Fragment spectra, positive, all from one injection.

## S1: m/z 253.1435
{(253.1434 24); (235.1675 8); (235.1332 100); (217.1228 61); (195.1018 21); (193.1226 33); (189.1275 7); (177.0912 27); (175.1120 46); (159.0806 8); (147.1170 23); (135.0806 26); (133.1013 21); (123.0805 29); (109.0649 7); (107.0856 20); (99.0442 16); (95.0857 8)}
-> Likely formula C14H20O4 ([M+H]+, ion C14H21O4+). Retention time: 7.8 min.
Assigned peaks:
  95.0857 = C7H11+
  99.0442 = C5H7O2+
  107.0856 = C8H11+
  109.0649 = C7H9O+
  123.0805 = C8H11O+
  133.1013 = C10H13+
  135.0806 = C9H11O+
  147.1170 = C11H15+
  159.0806 = C11H11O+ loss of C3H10O3
  175.1120 = C12H15O+ loss of C2H6O3
  177.0912 = C11H13O2+ loss of C3H8O2
  189.1275 = C13H17O+ loss of CH2O2 + H2O
  193.1226 = C12H17O2+ loss of C2H4O2
  195.1018 = C11H15O3+ loss of C3H6O
  217.1228 = C14H17O2+ loss of 2 H2O
  235.1332 = C14H19O3+ loss of H2O
  253.1434 = C14H21O4+ (precursor)

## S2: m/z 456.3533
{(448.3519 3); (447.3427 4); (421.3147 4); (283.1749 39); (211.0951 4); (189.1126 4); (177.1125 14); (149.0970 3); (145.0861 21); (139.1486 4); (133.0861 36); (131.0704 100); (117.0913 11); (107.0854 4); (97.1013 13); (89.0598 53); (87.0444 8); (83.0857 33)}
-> Likely formula C22H46O8 ([M+NH4]+, ion C22H50NO8+). Retention time: 7.8 min.
Assigned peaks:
  83.0857 = C6H11+
  87.0444 = C4H7O2+
  89.0598 = C4H9O2+
  97.1013 = C7H13+
  117.0913 = C6H13O2+
  131.0704 = C6H11O3+
  133.0861 = C6H13O3+
  139.1486 = C10H19+
  145.0861 = C7H13O3+
  177.1125 = C8H17O4+
  189.1126 = C9H17O4+
  283.1749 = C12H27O7+

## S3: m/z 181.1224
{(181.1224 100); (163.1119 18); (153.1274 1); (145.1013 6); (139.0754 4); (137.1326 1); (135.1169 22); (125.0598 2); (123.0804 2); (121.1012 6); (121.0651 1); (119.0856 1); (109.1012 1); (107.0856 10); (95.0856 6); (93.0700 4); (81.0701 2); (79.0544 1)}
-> Dihydroactinidiolide, C11H16O2, [M+H]+, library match (level 2). SMILES CC1(C)CCCC2(C)OC(=O)C=C12 Regioisomers cannot be ruled out by MS2. Compound class: Benzofurans. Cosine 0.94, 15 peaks. Retention time: 7.8 min.
Assigned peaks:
  81.0701 = C6H9+
  93.0700 = C7H9+ loss of C4H8O2
  95.0856 = C7H11+ loss of C4H6O2
  107.0856 = C8H11+ loss of C3H6O2
  109.1012 = C8H13+ loss of C3H4O2
  119.0856 = C9H11+ loss of C2H6O2
  121.1012 = C9H13+ loss of C2H4O2
  123.0804 = C8H11O+ loss of C3H6O
  125.0598 = C7H9O2+ loss of C4H8
  135.1169 = C10H15+ loss of CH2O2
  137.1326 = C10H17+ loss of CO2
  139.0754 = C8H11O2+ loss of C3H6
  145.1013 = C11H13+ loss of 2 H2O
  153.1274 = C10H17O+ loss of CO
  163.1119 = C11H15O+ loss of H2O
  181.1224 = C11H17O2+ (precursor)

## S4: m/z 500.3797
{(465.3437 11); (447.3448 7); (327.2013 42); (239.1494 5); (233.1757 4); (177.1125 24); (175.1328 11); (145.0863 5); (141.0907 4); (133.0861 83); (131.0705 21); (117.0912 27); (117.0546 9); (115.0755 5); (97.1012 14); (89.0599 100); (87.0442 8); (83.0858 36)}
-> Likely formula C24H50O9 ([M+NH4]+, ion C24H54NO9+). Class: Organooxygen compounds. Retention time: 7.9 min.
Assigned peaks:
  83.0858 = C6H11+
  87.0442 = C4H7O2+
  89.0599 = C4H9O2+
  97.1012 = C7H13+
  115.0755 = C6H11O2+
  117.0546 = C5H9O3+
  117.0912 = C6H13O2+
  131.0705 = C6H11O3+
  133.0861 = C6H13O3+
  145.0863 = C7H13O3+
  175.1328 = C9H19O3+
  177.1125 = C8H17O4+
  239.1494 = C10H23O6+
  327.2013 = C14H31O8+
  465.3437 = C24H49O8+ loss of H2O + NH3
Ranked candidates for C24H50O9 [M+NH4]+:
  CCCCCCCCC(O)COCCOCCOCCOCCOCCOCCOCCO, p=0.15
  OCCCCCCCCCCOCCOCCOCCOCCOCCOCCOCCO (in silico), p=0.06
  not listed, p=0.79

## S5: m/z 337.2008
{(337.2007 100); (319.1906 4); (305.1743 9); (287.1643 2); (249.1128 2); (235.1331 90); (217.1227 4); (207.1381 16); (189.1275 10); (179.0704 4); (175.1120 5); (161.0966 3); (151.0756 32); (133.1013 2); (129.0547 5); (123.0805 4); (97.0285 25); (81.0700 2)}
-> Likely formula C19H28O5 ([M+H]+, ion C19H29O5+). Retention time: 7.9 min.
Assigned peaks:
  97.0285 = C5H5O2+
  123.0805 = C8H11O+
  129.0547 = C6H9O3+
  151.0756 = C9H11O2+
  175.1120 = C12H15O+
  179.0704 = C10H11O3+
  189.1275 = C13H17O+
  207.1381 = C13H19O2+
  217.1227 = C14H17O2+
  235.1331 = C14H19O3+
  305.1743 = C18H25O4+ loss of CH4O
  319.1906 = C19H27O4+ loss of H2O
  337.2007 = C19H29O5+ (precursor)

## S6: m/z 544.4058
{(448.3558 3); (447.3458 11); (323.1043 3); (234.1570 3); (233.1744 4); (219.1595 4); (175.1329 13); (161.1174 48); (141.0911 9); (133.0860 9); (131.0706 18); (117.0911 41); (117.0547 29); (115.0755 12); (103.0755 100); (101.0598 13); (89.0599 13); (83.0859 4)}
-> Likely formula C26H54O10 ([M+NH4]+, ion C26H58NO10+). Retention time: 7.9 min.
Assigned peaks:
  89.0599 = C4H9O2+
  101.0598 = C5H9O2+
  103.0755 = C5H11O2+
  115.0755 = C6H11O2+
  117.0547 = C5H9O3+
  117.0911 = C6H13O2+
  131.0706 = C6H11O3+
  133.0860 = C6H13O3+
  141.0911 = C8H13O2+
  161.1174 = C8H17O3+
  175.1329 = C9H19O3+
  219.1595 = C11H23O4+

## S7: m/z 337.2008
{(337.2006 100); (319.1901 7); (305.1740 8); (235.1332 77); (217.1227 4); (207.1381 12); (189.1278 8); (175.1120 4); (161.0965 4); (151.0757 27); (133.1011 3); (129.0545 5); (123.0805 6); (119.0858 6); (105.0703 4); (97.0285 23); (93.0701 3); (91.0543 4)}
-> Ion formula C19H29O5+; adduct and structure open. Retention time: 8.0 min.
Assigned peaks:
  91.0543 = C7H7+
  93.0701 = C7H9+
  97.0285 = C5H5O2+
  105.0703 = C8H9+
  119.0858 = C9H11+
  123.0805 = C8H11O+
  129.0545 = C6H9O3+
  133.1011 = C10H13+
  151.0757 = C9H11O2+
  161.0965 = C11H13O+
  175.1120 = C12H15O+
  189.1278 = C13H17O+
  207.1381 = C13H19O2+
  217.1227 = C14H17O2+
  235.1332 = C14H19O3+
  305.1740 = C18H25O4+ loss of CH4O
  319.1901 = C19H27O4+ loss of H2O
  337.2006 = C19H29O5+ (precursor)

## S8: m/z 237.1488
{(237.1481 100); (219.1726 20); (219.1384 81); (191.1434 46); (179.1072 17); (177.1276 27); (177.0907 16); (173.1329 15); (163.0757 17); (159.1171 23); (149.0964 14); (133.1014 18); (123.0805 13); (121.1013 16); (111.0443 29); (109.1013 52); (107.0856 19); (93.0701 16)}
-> Ion formula C14H21O3+; adduct and structure open. Retention time: 8.0 min.
Assigned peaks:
  93.0701 = C7H9+
  107.0856 = C8H11+
  109.1013 = C8H13+
  111.0443 = C6H7O2+
  121.1013 = C9H13+
  123.0805 = C8H11O+
  133.1014 = C10H13+
  149.0964 = C10H13O+ loss of C4H8O2
  159.1171 = C12H15+ loss of C2H6O3
  163.0757 = C10H11O2+ loss of C4H10O
  173.1329 = C13H17+ loss of CH2O2 + H2O
  177.0907 = C11H13O2+ loss of C3H8O
  177.1276 = C12H17O+ loss of C2H4O2
  179.1072 = C11H15O2+ loss of C3H6O
  191.1434 = C13H19O+ loss of CH2O2
  219.1384 = C14H19O2+ loss of H2O
  237.1481 = C14H21O3+ (precursor)

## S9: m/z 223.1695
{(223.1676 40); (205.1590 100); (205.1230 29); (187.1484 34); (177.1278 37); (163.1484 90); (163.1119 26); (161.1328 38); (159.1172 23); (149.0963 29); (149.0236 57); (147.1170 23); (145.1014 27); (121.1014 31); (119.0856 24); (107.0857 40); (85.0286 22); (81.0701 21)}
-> Ion formula C14H23O2+; adduct and structure open. Retention time: 8.1 min.
Assigned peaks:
  81.0701 = C6H9+
  85.0286 = C4H5O2+
  107.0857 = C8H11+
  119.0856 = C9H11+
  121.1014 = C9H13+
  145.1014 = C11H13+ loss of C3H10O2
  147.1170 = C11H15+ loss of C3H8O2
  149.0963 = C10H13O+ loss of C4H10O
  159.1172 = C12H15+ loss of C2H8O2
  161.1328 = C12H17+ loss of C2H6O2
  163.1119 = C11H15O+ loss of C3H8O
  163.1484 = C12H19+ loss of C2H4O2
  177.1278 = C12H17O+ loss of C2H6O
  187.1484 = C14H19+ loss of 2 H2O
  205.1590 = C14H21O+ loss of H2O
  223.1676 = C14H23O2+ (precursor)

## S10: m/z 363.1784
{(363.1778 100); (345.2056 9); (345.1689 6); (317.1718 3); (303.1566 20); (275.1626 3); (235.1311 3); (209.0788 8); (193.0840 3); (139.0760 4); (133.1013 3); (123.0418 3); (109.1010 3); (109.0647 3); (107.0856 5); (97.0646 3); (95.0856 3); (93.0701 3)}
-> Likely formula C18H28O6 ([M+Na]+, ion C18H28NaO6+). Retention time: 8.1 min.
Assigned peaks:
  93.0701 = C7H9+
  95.0856 = C7H11+
  97.0646 = C6H9O+
  107.0856 = C8H11+
  109.0647 = C7H9O+
  109.1010 = C8H13+
  123.0418 = C5H8NaO2+
  133.1013 = C10H13+
  139.0760 = C8H11O2+
  193.0840 = C9H14NaO3+
  209.0788 = C9H14NaO4+
  235.1311 = C12H20NaO3+
  275.1626 = C15H24NaO3+ loss of C3H4O3
  303.1566 = C16H24NaO4+ loss of C2H4O2
  317.1718 = C17H26NaO4+ loss of CH2O2
  345.1689 = C18H26NaO5+ loss of H2O
  363.1778 = C18H28NaO6+ (precursor)

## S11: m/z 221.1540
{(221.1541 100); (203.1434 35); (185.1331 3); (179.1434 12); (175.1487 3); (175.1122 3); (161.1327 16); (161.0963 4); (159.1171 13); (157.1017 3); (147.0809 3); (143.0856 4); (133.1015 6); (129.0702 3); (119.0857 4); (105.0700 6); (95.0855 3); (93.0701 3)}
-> Ion formula C14H21O2+; adduct and structure open. Retention time: 8.2 min.
Assigned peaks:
  93.0701 = C7H9+
  95.0855 = C7H11+
  105.0700 = C8H9+
  119.0857 = C9H11+
  133.1015 = C10H13+ loss of C4H8O2
  143.0856 = C11H11+ loss of C3H10O2
  147.0809 = C10H11O+ loss of C4H10O
  157.1017 = C12H13+ loss of C2H8O2
  159.1171 = C12H15+ loss of C2H6O2
  161.0963 = C11H13O+ loss of C3H8O
  161.1327 = C12H17+ loss of C2H4O2
  175.1122 = C12H15O+ loss of C2H6O
  175.1487 = C13H19+ loss of CH2O2
  179.1434 = C12H19O+ loss of C2H2O
  185.1331 = C14H17+ loss of 2 H2O
  203.1434 = C14H19O+ loss of H2O
  221.1541 = C14H21O2+ (precursor)

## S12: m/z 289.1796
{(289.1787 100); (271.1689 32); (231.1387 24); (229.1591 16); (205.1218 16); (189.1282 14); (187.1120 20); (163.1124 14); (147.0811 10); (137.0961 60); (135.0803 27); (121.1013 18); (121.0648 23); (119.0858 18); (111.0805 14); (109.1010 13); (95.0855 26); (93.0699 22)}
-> Ion formula C18H25O3+; adduct and structure open. Retention time: 8.2 min.
Assigned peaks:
  93.0699 = C7H9+
  95.0855 = C7H11+
  109.1010 = C8H13+
  111.0805 = C7H11O+
  119.0858 = C9H11+
  121.0648 = C8H9O+
  121.1013 = C9H13+
  135.0803 = C9H11O+
  137.0961 = C9H13O+
  147.0811 = C10H11O+
  163.1124 = C11H15O+
  187.1120 = C13H15O+
  189.1282 = C13H17O+
  205.1218 = C13H17O2+ loss of C5H8O
  229.1591 = C16H21O+ loss of C2H4O2
  231.1387 = C15H19O2+ loss of C3H6O
  271.1689 = C18H23O2+ loss of H2O
  289.1787 = C18H25O3+ (precursor)

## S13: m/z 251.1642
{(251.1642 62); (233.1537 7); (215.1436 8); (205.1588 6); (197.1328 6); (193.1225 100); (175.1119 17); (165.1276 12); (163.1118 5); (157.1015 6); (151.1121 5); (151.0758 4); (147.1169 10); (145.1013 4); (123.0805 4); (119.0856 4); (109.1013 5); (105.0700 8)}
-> Level 3: related to the [M+H-2H2O]+ ion of Dihydroartemisinin, CC1CCC2C(C)C(O)OC3OC4(C)CCC1C32OO4, with +H2 (+2.0157 Da). 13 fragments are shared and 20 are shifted. Ion formula C15H23O3+. The formula is firmer than the structure. Retention time: 8.2 min.
Assigned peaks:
  105.0700 = C8H9+
  109.1013 = C8H13+
  119.0856 = C9H11+
  123.0805 = C8H11O+
  145.1013 = C11H13+
  147.1169 = C11H15+
  151.0758 = C9H11O2+
  151.1121 = C10H15O+
  157.1015 = C12H13+ loss of C3H10O3
  163.1118 = C11H15O+ loss of C4H8O2
  165.1276 = C11H17O+ loss of C4H6O2
  175.1119 = C12H15O+ loss of C3H8O2
  193.1225 = C12H17O2+ loss of C3H6O
  205.1588 = C14H21O+ loss of CH2O2
  215.1436 = C15H19O+ loss of 2 H2O
  233.1537 = C15H21O2+ loss of H2O
  251.1642 = C15H23O3+ (precursor)

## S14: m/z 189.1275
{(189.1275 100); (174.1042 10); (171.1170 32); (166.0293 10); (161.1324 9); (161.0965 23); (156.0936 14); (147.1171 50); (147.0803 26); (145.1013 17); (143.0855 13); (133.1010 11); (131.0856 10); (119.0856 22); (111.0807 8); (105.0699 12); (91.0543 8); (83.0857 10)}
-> Ion formula C13H17O+; adduct and structure open. Retention time: 8.3 min.
Assigned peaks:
  83.0857 = C6H11+
  91.0543 = C7H7+ loss of C6H10O
  105.0699 = C8H9+ loss of C5H8O
  111.0807 = C7H11O+ loss of C6H6
  119.0856 = C9H11+ loss of C4H6O
  131.0856 = C10H11+ loss of C3H6O
  133.1010 = C10H13+ loss of C3H4O
  143.0855 = C11H11+ loss of C2H6O
  145.1013 = C11H13+ loss of C2H4O
  147.0803 = C10H11O+ loss of C3H6
  147.1171 = C11H15+ loss of C2H2O
  156.0936 = C12H12+•
  161.0965 = C11H13O+ loss of C2H4
  161.1324 = C12H17+ loss of CO
  171.1170 = C13H15+ loss of H2O
  174.1042 = C12H14O+•
  189.1275 = C13H17O+ (precursor)

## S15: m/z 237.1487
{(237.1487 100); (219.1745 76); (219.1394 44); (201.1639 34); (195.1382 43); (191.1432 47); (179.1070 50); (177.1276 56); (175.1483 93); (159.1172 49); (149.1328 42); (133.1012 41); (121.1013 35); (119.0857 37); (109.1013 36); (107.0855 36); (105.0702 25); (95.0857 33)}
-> Ion formula C14H21O3+; adduct and structure open. Retention time: 8.3 min.
Assigned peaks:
  95.0857 = C7H11+
  105.0702 = C8H9+
  107.0855 = C8H11+
  109.1013 = C8H13+
  119.0857 = C9H11+
  121.1013 = C9H13+
  133.1012 = C10H13+
  149.1328 = C11H17+ loss of C3H4O3
  159.1172 = C12H15+ loss of C2H6O3
  175.1483 = C13H19+ loss of CH2O3
  177.1276 = C12H17O+ loss of C2H4O2
  179.1070 = C11H15O2+ loss of C3H6O
  191.1432 = C13H19O+ loss of CH2O2
  195.1382 = C12H19O2+ loss of C2H2O
  237.1487 = C14H21O3+ (precursor)
Ranked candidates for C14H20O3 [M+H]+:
  CC(=O)C=C(C)C12OOC(C=C1C)CC2(C)C, p=0.37
  CC(=O)C=C(C)C12OC1(C)C1OC1CC2(C)C, p=0.04
  CC(=O)C=CC12OC1(C)C1(CCC2(C)C)CO1, p=0.03
  not listed, p=0.56

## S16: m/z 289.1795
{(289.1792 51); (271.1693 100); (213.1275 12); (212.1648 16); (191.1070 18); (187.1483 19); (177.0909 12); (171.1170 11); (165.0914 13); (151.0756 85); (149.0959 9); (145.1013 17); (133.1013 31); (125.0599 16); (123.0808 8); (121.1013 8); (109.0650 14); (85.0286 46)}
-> Ion formula C18H25O3+; adduct and structure open. Retention time: 8.3 min.
Assigned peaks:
  85.0286 = C4H5O2+
  109.0650 = C7H9O+
  121.1013 = C9H13+
  123.0808 = C8H11O+
  125.0599 = C7H9O2+
  133.1013 = C10H13+
  145.1013 = C11H13+
  149.0959 = C10H13O+
  151.0756 = C9H11O2+
  165.0914 = C10H13O2+
  171.1170 = C13H15+
  177.0909 = C11H13O2+
  187.1483 = C14H19+
  191.1070 = C12H15O2+ loss of C6H10O
  213.1275 = C15H17O+ loss of C3H8O2
  271.1693 = C18H23O2+ loss of H2O
  289.1792 = C18H25O3+ (precursor)

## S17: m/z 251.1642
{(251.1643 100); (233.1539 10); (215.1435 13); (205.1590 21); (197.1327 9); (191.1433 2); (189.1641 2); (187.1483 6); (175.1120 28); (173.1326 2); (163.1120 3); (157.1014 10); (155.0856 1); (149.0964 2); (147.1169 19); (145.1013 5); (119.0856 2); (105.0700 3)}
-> Likely formula C15H22O3 ([M+H]+, ion C15H23O3+). Retention time: 8.3 min.
Assigned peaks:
  105.0700 = C8H9+
  119.0856 = C9H11+
  145.1013 = C11H13+
  147.1169 = C11H15+
  149.0964 = C10H13O+
  155.0856 = C12H11+ loss of C3H12O3
  157.1014 = C12H13+ loss of C3H10O3
  163.1120 = C11H15O+ loss of C4H8O2
  173.1326 = C13H17+ loss of C2H6O3
  175.1120 = C12H15O+ loss of C3H8O2
  187.1483 = C14H19+ loss of CH2O2 + H2O
  189.1641 = C14H21+ loss of CH2O3
  191.1433 = C13H19O+ loss of C2H4O2
  197.1327 = C15H17+ loss of 3 H2O
  205.1590 = C14H21O+ loss of CH2O2
  215.1435 = C15H19O+ loss of 2 H2O
  233.1539 = C15H21O2+ loss of H2O
  251.1643 = C15H23O3+ (precursor)

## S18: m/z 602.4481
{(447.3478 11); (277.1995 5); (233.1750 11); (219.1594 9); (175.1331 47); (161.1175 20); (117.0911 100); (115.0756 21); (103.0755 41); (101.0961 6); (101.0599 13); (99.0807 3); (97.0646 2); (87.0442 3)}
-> Likely formula C29H60O11 ([M+NH4]+, ion C29H64NO11+). Retention time: 8.3 min.
Assigned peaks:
  101.0599 = C5H9O2+
  101.0961 = C6H13O+
  103.0755 = C5H11O2+
  115.0756 = C6H11O2+
  117.0911 = C6H13O2+
  161.1175 = C8H17O3+
  175.1331 = C9H19O3+
  219.1594 = C11H23O4+
  233.1750 = C12H25O4+

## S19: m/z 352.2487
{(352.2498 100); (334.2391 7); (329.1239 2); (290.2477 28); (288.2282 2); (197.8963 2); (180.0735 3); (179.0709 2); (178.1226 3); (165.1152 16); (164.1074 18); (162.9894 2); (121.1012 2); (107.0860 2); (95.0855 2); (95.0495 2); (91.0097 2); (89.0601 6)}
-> Ion formula C20H34NO4+; adduct and structure open. Retention time: 8.5 min.
Assigned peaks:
  95.0495 = C6H7O+
  95.0855 = C7H11+
  107.0860 = C8H11+
  121.1012 = C9H13+
  164.1074 = C10H14NO+
  165.1152 = C10H15NO+•
  178.1226 = C11H16NO+
  179.0709 = C10H11O3+
  290.2477 = C19H32NO+ loss of CH2O3
  334.2391 = C20H32NO3+ loss of H2O
  352.2498 = C20H34NO4+ (precursor)

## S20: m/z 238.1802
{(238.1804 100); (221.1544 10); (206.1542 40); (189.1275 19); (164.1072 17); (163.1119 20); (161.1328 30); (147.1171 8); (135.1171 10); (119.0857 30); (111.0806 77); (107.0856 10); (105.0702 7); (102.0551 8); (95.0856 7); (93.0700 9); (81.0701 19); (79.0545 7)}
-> Ion formula C14H24NO2+; adduct and structure open. Retention time: 8.7 min.
Assigned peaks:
  79.0545 = C6H7+
  81.0701 = C6H9+
  93.0700 = C7H9+
  95.0856 = C7H11+
  102.0551 = C4H8NO2+
  105.0702 = C8H9+
  107.0856 = C8H11+
  111.0806 = C7H11O+
  119.0857 = C9H11+
  135.1171 = C10H15+
  147.1171 = C11H15+ loss of C3H9NO2
  161.1328 = C12H17+ loss of C2H7NO2
  163.1119 = C11H15O+ loss of C3H9NO
  164.1072 = C10H14NO+ loss of C4H10O
  189.1275 = C13H17O+ loss of CH7NO
  206.1542 = C13H20NO+ loss of CH4O
  221.1544 = C14H21O2+ loss of NH3
  238.1804 = C14H24NO2+ (precursor)

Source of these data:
Organism: Pseudo-nitzschia delicatissima
Instrument: Q-Exactive
Preparation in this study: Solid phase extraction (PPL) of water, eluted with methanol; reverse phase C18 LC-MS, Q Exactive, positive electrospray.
Material: culture dissolved organic matter
Extract: filtered (DOM)
Study: Pseudonitzschia Metabolomes
